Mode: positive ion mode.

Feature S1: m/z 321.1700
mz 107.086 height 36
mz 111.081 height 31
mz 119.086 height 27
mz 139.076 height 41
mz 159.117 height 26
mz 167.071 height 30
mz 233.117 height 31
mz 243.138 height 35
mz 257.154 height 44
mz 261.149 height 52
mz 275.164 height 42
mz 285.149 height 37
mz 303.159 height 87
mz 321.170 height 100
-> Ion formula C18H25O5+; adduct and structure open. Eluted at 7.3 min.
Annotated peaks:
- 321.170 C18H25O5+ precursor
- 303.159 C18H23O4+ (loss of H2O)
- 285.149 C18H21O3+ (loss of 2 H2O)
- 275.164 C17H23O3+ (loss of CH2O2)
- 261.149 C16H21O3+ (loss of C2H4O2)
- 257.154 C17H21O2+ (loss of CH2O2 + H2O)
- 243.138 C16H19O2+ (loss of C2H6O3)
- 233.117 C14H17O3+ (loss of C4H8O2)
- 167.071 C9H11O3+
- 159.117 C12H15+
- 139.076 C8H11O2+
- 119.086 C9H11+
- 111.081 C7H11O+
- 107.086 C8H11+

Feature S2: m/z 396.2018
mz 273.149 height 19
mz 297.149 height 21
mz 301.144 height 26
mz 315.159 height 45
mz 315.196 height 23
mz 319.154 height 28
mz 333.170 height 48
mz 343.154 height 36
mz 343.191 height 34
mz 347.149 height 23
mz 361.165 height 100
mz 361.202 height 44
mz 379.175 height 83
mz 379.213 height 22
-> Likely formula C20H26O7 ([M+NH4]+, ion C20H30NO7+). Eluted at 7.3 min.
Annotated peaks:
- 379.175 C20H27O7+ (loss of NH3)
- 361.165 C20H25O6+ (loss of H2O + NH3)
- 347.149 C19H23O6+ (loss of CH7NO)
- 343.154 C20H23O5+ (loss of 2 H2O + NH3)
- 333.170 C19H25O5+ (loss of CH5NO2)
- 319.154 C18H23O5+ (loss of C2H7NO2)
- 315.159 C19H23O4+ (loss of CH7NO3)
- 301.144 C18H21O4+ (loss of C2H9NO3)
- 297.149 C19H21O3+ (loss of CH9NO4)
- 273.149 C17H21O3+

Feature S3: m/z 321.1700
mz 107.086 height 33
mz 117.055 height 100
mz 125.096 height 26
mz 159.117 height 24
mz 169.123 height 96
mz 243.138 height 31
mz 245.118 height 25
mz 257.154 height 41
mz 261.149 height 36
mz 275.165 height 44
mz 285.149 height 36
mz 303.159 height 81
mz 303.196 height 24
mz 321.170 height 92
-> Likely formula C18H24O5 ([M+H]+, ion C18H25O5+). Eluted at 7.4 min.
Annotated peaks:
- 321.170 C18H25O5+ precursor
- 303.159 C18H23O4+ (loss of H2O)
- 285.149 C18H21O3+ (loss of 2 H2O)
- 275.165 C17H23O3+ (loss of CH2O2)
- 261.149 C16H21O3+ (loss of C2H4O2)
- 257.154 C17H21O2+ (loss of CH2O2 + H2O)
- 245.118 C15H17O3+ (loss of C3H8O2)
- 243.138 C16H19O2+ (loss of C2H6O3)
- 169.123 C10H17O2+
- 159.117 C12H15+
- 125.096 C8H13O+
- 117.055 C5H9O3+
- 107.086 C8H11+

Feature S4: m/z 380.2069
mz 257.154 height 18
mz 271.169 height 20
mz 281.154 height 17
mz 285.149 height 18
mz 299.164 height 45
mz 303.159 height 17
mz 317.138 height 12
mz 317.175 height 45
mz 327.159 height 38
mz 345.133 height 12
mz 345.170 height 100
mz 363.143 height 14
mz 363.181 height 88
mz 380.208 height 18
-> Likely formula C20H26O6 ([M+NH4]+, ion C20H30NO6+). Eluted at 7.3 min.
Annotated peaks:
- 380.208 C20H30NO6+ precursor
- 363.181 C20H27O6+ (loss of NH3)
- 345.170 C20H25O5+ (loss of H2O + NH3)
- 327.159 C20H23O4+ (loss of 2 H2O + NH3)
- 317.175 C19H25O4+ (loss of CH5NO2)
- 317.138 C18H21O5+ (loss of C2H9NO)
- 303.159 C18H23O4+ (loss of C2H7NO2)
- 299.164 C19H23O3+ (loss of CH7NO3)
- 285.149 C18H21O3+ (loss of C2H9NO3)
- 281.154 C19H21O2+ (loss of CH9NO4)
- 271.169 C18H23O2+
- 257.154 C17H21O2+

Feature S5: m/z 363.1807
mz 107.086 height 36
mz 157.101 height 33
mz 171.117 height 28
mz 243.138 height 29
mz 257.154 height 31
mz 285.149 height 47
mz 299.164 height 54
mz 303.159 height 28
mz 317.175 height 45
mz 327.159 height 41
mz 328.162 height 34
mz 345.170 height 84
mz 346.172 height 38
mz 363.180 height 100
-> Ion formula C20H27O6+; adduct and structure open. Eluted at 7.3 min.
Annotated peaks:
- 363.180 C20H27O6+ precursor
- 345.170 C20H25O5+ (loss of H2O)
- 327.159 C20H23O4+ (loss of 2 H2O)
- 317.175 C19H25O4+ (loss of CH2O2)
- 303.159 C18H23O4+ (loss of C2H4O2)
- 299.164 C19H23O3+ (loss of CH2O2 + H2O)
- 285.149 C18H21O3+ (loss of C2H6O3)
- 257.154 C17H21O2+
- 243.138 C16H19O2+
- 171.117 C13H15+
- 157.101 C12H13+
- 107.086 C8H11+

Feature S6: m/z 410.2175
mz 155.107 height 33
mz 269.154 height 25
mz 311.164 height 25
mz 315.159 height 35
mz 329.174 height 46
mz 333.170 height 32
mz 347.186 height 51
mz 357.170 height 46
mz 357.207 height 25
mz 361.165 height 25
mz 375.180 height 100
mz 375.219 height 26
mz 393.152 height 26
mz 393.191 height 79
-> Likely formula C21H28O7 ([M+NH4]+, ion C21H32NO7+). Eluted at 7.3 min.
Annotated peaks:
- 393.191 C21H29O7+ (loss of NH3)
- 375.180 C21H27O6+ (loss of H2O + NH3)
- 361.165 C20H25O6+ (loss of CH7NO)
- 357.170 C21H25O5+ (loss of 2 H2O + NH3)
- 347.186 C20H27O5+ (loss of CH5NO2)
- 333.170 C19H25O5+ (loss of C2H7NO2)
- 315.159 C19H23O4+ (loss of C2H9NO3)
- 311.164 C20H23O3+ (loss of CH9NO4)
- 269.154 C18H21O2+
- 155.107 C9H15O2+

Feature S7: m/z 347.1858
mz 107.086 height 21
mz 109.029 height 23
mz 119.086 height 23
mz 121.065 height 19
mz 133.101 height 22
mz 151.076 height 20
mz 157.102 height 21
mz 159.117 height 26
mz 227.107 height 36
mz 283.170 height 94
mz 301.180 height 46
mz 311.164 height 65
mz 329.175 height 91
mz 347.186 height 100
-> Ion formula C20H27O5+; adduct and structure open. Eluted at 7.3 min.
Annotated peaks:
- 347.186 C20H27O5+ precursor
- 329.175 C20H25O4+ (loss of H2O)
- 311.164 C20H23O3+ (loss of 2 H2O)
- 301.180 C19H25O3+ (loss of CH2O2)
- 283.170 C19H23O2+ (loss of CH2O2 + H2O)
- 227.107 C15H15O2+
- 159.117 C12H15+
- 157.102 C12H13+
- 151.076 C9H11O2+
- 133.101 C10H13+
- 121.065 C8H9O+
- 119.086 C9H11+
- 109.029 C6H5O2+
- 107.086 C8H11+

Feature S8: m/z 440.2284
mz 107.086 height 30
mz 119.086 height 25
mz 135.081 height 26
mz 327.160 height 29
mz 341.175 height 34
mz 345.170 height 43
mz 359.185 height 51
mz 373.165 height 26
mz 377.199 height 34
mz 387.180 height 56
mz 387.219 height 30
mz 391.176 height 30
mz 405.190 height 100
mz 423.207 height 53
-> Likely formula C22H30O8 ([M+NH4]+, ion C22H34NO8+). Eluted at 7.4 min.
Annotated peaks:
- 405.190 C22H29O7+ (loss of H2O + NH3)
- 391.176 C21H27O7+ (loss of CH7NO)
- 387.180 C22H27O6+ (loss of 2 H2O + NH3)
- 373.165 C21H25O6+ (loss of CH9NO2)
- 359.185 C21H27O5+ (loss of CH7NO3)
- 345.170 C20H25O5+ (loss of C2H9NO3)
- 341.175 C21H25O4+ (loss of CH9NO4)
- 327.160 C20H23O4+
- 135.081 C9H11O+
- 119.086 C9H11+
- 107.086 C8H11+

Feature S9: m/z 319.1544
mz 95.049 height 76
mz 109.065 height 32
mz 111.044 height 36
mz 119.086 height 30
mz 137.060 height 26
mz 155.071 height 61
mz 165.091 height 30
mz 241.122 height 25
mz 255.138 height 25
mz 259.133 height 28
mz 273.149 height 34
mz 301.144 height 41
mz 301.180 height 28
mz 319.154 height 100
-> Ion formula C18H23O5+; adduct and structure open. Possibly formed in the source. Eluted at 7.3 min.
Annotated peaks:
- 319.154 C18H23O5+ precursor
- 301.144 C18H21O4+ (loss of H2O)
- 273.149 C17H21O3+ (loss of CH2O2)
- 259.133 C16H19O3+ (loss of C2H4O2)
- 255.138 C17H19O2+ (loss of CH2O2 + H2O)
- 241.122 C16H17O2+ (loss of C2H6O3)
- 165.091 C10H13O2+
- 155.071 C8H11O3+
- 137.060 C8H9O2+
- 119.086 C9H11+
- 111.044 C6H7O2+
- 109.065 C7H9O+
- 95.049 C6H7O+

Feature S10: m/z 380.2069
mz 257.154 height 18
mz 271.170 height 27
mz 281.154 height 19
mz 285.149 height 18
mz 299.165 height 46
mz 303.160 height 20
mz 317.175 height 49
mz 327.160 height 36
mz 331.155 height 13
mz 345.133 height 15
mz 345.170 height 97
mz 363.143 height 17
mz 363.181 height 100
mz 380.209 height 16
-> Likely formula C20H26O6 ([M+NH4]+, ion C20H30NO6+). Eluted at 7.4 min.
Annotated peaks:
- 380.209 C20H30NO6+ precursor
- 363.181 C20H27O6+ (loss of NH3)
- 345.170 C20H25O5+ (loss of H2O + NH3)
- 331.155 C19H23O5+ (loss of CH7NO)
- 327.160 C20H23O4+ (loss of 2 H2O + NH3)
- 317.175 C19H25O4+ (loss of CH5NO2)
- 303.160 C18H23O4+ (loss of C2H7NO2)
- 299.165 C19H23O3+ (loss of CH7NO3)
- 285.149 C18H21O3+ (loss of C2H9NO3)
- 281.154 C19H21O2+ (loss of CH9NO4)
- 271.170 C18H23O2+
- 257.154 C17H21O2+

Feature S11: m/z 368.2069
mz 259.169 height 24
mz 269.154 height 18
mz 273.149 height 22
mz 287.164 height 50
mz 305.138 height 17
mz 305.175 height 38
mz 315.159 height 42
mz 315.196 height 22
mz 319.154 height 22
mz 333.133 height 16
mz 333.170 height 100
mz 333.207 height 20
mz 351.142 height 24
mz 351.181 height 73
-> Likely formula C19H26O6 ([M+NH4]+, ion C19H30NO6+). Eluted at 7.4 min.
Annotated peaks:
- 351.181 C19H27O6+ (loss of NH3)
- 333.170 C19H25O5+ (loss of H2O + NH3)
- 319.154 C18H23O5+ (loss of CH7NO)
- 315.159 C19H23O4+ (loss of 2 H2O + NH3)
- 305.175 C18H25O4+ (loss of CH5NO2)
- 305.138 C17H21O5+ (loss of C2H9NO)
- 287.164 C18H23O3+ (loss of CH7NO3)
- 273.149 C17H21O3+ (loss of C2H9NO3)
- 269.154 C18H21O2+ (loss of CH9NO4)
- 259.169 C17H23O2+

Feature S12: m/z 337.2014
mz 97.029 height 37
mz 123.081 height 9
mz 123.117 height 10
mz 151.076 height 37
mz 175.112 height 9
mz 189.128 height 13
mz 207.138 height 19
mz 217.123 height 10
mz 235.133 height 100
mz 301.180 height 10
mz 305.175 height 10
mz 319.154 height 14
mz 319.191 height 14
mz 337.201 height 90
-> Ion formula C19H29O5+; adduct and structure open. Eluted at 7.3 min.
Annotated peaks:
- 337.201 C19H29O5+ precursor
- 319.191 C19H27O4+ (loss of H2O)
- 305.175 C18H25O4+ (loss of CH4O)
- 301.180 C19H25O3+ (loss of 2 H2O)
- 235.133 C14H19O3+
- 217.123 C14H17O2+
- 207.138 C13H19O2+
- 189.128 C13H17O+
- 175.112 C12H15O+
- 151.076 C9H11O2+
- 123.117 C9H15+
- 123.081 C8H11O+
- 97.029 C5H5O2+

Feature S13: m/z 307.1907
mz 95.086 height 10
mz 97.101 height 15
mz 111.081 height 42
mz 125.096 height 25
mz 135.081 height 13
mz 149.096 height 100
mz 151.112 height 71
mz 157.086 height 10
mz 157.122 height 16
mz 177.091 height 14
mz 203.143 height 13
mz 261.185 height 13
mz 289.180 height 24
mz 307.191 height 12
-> Ion formula C18H27O4+; adduct and structure open. Eluted at 7.4 min.
Annotated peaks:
- 307.191 C18H27O4+ precursor
- 289.180 C18H25O3+ (loss of H2O)
- 261.185 C17H25O2+ (loss of CH2O2)
- 203.143 C14H19O+
- 177.091 C11H13O2+
- 157.122 C9H17O2+
- 157.086 C8H13O3+
- 151.112 C10H15O+
- 149.096 C10H13O+
- 135.081 C9H11O+
- 125.096 C8H13O+
- 111.081 C7H11O+
- 97.101 C7H13+
- 95.086 C7H11+

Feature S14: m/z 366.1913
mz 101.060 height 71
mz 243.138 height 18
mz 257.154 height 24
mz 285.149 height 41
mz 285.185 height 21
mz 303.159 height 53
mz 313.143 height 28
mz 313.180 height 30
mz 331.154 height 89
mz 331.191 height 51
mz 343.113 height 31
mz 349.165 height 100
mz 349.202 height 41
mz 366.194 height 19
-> Likely formula C19H24O6 ([M+NH4]+, ion C19H28NO6+). Eluted at 7.4 min.
Annotated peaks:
- 366.194 C19H28NO6+ precursor
- 349.165 C19H25O6+ (loss of NH3)
- 331.154 C19H23O5+ (loss of H2O + NH3)
- 313.143 C19H21O4+ (loss of 2 H2O + NH3)
- 303.159 C18H23O4+ (loss of CH5NO2)
- 285.149 C18H21O3+ (loss of CH7NO3)
- 257.154 C17H21O2+
- 243.138 C16H19O2+
- 101.060 C5H9O2+

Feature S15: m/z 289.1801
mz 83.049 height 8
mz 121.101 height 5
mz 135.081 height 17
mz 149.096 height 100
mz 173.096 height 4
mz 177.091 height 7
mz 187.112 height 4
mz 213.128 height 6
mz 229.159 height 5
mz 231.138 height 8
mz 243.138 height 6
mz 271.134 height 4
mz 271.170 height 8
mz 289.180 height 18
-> Ion formula C18H25O3+; adduct and structure open. Eluted at 7.4 min.
Annotated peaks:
- 289.180 C18H25O3+ precursor
- 271.170 C18H23O2+ (loss of H2O)
- 243.138 C16H19O2+ (loss of C2H6O)
- 231.138 C15H19O2+ (loss of C3H6O)
- 229.159 C16H21O+ (loss of C2H4O2)
- 213.128 C15H17O+ (loss of C3H8O2)
- 187.112 C13H15O+
- 177.091 C11H13O2+
- 173.096 C12H13O+
- 149.096 C10H13O+
- 135.081 C9H11O+
- 121.101 C9H13+
- 83.049 C5H7O+

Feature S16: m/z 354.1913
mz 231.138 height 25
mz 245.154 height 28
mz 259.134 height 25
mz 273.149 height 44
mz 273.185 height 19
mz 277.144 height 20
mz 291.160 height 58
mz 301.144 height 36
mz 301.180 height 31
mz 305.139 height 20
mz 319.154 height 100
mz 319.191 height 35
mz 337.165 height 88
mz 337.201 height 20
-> Likely formula C18H24O6 ([M+NH4]+, ion C18H28NO6+). Eluted at 7.2 min.
Annotated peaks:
- 337.165 C18H25O6+ (loss of NH3)
- 319.154 C18H23O5+ (loss of H2O + NH3)
- 305.139 C17H21O5+ (loss of CH7NO)
- 301.144 C18H21O4+ (loss of 2 H2O + NH3)
- 291.160 C17H23O4+ (loss of CH5NO2)
- 277.144 C16H21O4+ (loss of C2H7NO2)
- 273.149 C17H21O3+ (loss of CH7NO3)
- 259.134 C16H19O3+ (loss of C2H9NO3)
- 245.154 C16H21O2+
- 231.138 C15H19O2+

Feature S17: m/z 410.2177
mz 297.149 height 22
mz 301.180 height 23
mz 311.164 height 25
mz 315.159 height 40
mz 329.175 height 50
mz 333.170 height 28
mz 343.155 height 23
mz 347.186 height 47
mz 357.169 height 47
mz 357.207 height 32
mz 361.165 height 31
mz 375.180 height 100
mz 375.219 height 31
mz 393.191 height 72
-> Likely formula C21H28O7 ([M+NH4]+, ion C21H32NO7+). Eluted at 7.4 min.
Annotated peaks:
- 393.191 C21H29O7+ (loss of NH3)
- 375.180 C21H27O6+ (loss of H2O + NH3)
- 361.165 C20H25O6+ (loss of CH7NO)
- 357.169 C21H25O5+ (loss of 2 H2O + NH3)
- 347.186 C20H27O5+ (loss of CH5NO2)
- 343.155 C20H23O5+ (loss of CH9NO2)
- 333.170 C19H25O5+ (loss of C2H7NO2)
- 329.175 C20H25O4+ (loss of CH7NO3)
- 315.159 C19H23O4+ (loss of C2H9NO3)
- 311.164 C20H23O3+ (loss of CH9NO4)
- 301.180 C19H25O3+
- 297.149 C19H21O3+

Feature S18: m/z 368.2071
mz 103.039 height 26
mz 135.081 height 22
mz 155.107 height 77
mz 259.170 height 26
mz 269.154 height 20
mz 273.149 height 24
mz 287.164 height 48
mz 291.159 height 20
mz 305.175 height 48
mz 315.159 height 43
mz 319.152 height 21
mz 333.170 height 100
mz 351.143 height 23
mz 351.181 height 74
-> Likely formula C19H26O6 ([M+NH4]+, ion C19H30NO6+). Eluted at 7.3 min.
Annotated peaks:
- 351.181 C19H27O6+ (loss of NH3)
- 333.170 C19H25O5+ (loss of H2O + NH3)
- 315.159 C19H23O4+ (loss of 2 H2O + NH3)
- 305.175 C18H25O4+ (loss of CH5NO2)
- 291.159 C17H23O4+ (loss of C2H7NO2)
- 287.164 C18H23O3+ (loss of CH7NO3)
- 273.149 C17H21O3+ (loss of C2H9NO3)
- 269.154 C18H21O2+ (loss of CH9NO4)
- 259.170 C17H23O2+
- 155.107 C9H15O2+
- 135.081 C9H11O+
- 103.039 C4H7O3+

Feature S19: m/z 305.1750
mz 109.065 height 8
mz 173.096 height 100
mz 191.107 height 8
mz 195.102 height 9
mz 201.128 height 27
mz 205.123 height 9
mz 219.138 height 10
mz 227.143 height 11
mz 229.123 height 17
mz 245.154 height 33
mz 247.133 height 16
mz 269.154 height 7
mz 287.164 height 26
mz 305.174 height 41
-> Ion formula C18H25O4+; adduct and structure open. Eluted at 7.3 min.
Annotated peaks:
- 305.174 C18H25O4+ precursor
- 287.164 C18H23O3+ (loss of H2O)
- 269.154 C18H21O2+ (loss of 2 H2O)
- 247.133 C15H19O3+ (loss of C3H6O)
- 245.154 C16H21O2+ (loss of C2H4O2)
- 229.123 C15H17O2+ (loss of C3H8O2)
- 227.143 C16H19O+ (loss of C2H6O3)
- 219.138 C14H19O2+ (loss of C4H6O2)
- 205.123 C13H17O2+
- 201.128 C14H17O+
- 195.102 C11H15O3+
- 191.107 C12H15O2+
- 173.096 C12H13O+
- 109.065 C7H9O+

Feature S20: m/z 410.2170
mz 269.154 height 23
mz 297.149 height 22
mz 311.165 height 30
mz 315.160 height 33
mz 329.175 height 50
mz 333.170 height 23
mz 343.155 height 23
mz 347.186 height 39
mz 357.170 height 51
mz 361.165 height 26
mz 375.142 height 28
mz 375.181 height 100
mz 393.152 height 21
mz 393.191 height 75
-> Likely formula C21H28O7 ([M+NH4]+, ion C21H32NO7+). Eluted at 7.2 min.
Annotated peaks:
- 393.191 C21H29O7+ (loss of NH3)
- 375.181 C21H27O6+ (loss of H2O + NH3)
- 361.165 C20H25O6+ (loss of CH7NO)
- 357.170 C21H25O5+ (loss of 2 H2O + NH3)
- 347.186 C20H27O5+ (loss of CH5NO2)
- 343.155 C20H23O5+ (loss of CH9NO2)
- 333.170 C19H25O5+ (loss of C2H7NO2)
- 329.175 C20H25O4+ (loss of CH7NO3)
- 315.160 C19H23O4+ (loss of C2H9NO3)
- 311.165 C20H23O3+ (loss of CH9NO4)
- 297.149 C19H21O3+
- 269.154 C18H21O2+

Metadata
Source given for the study: Ocean Environmental Samples
Instrument: Q Exactive
Sample metadata: method: Q Exactive
Dataset: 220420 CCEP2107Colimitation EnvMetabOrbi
Tags: Ocean
